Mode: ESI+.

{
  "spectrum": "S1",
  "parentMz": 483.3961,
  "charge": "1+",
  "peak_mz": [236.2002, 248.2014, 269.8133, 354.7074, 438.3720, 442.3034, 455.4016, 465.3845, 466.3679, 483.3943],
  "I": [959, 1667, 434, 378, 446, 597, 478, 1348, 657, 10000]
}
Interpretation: The ion is C31H51N2O2+. Confidence 0.95. It comes off at 4950 s.
Peak assignments: 236.2002 C15H26NO+; 248.2014 C16H26NO+; 438.3720 C30H48NO+ loss of CH3NO; 455.4016 C30H51N2O+ loss of CO; 465.3845 C31H49N2O+ loss of H2O; 466.3679 C31H48NO2+ loss of NH3; 483.3943 C31H51N2O2+ (precursor)

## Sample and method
Organism or sample type: Streptomyces coelicolor
MS platform: Diones UltiMate 3000
Preparation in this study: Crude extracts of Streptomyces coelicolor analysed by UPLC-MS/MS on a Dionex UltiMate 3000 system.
Title: Streptomyces data August 2019
Tags: Streptomyces
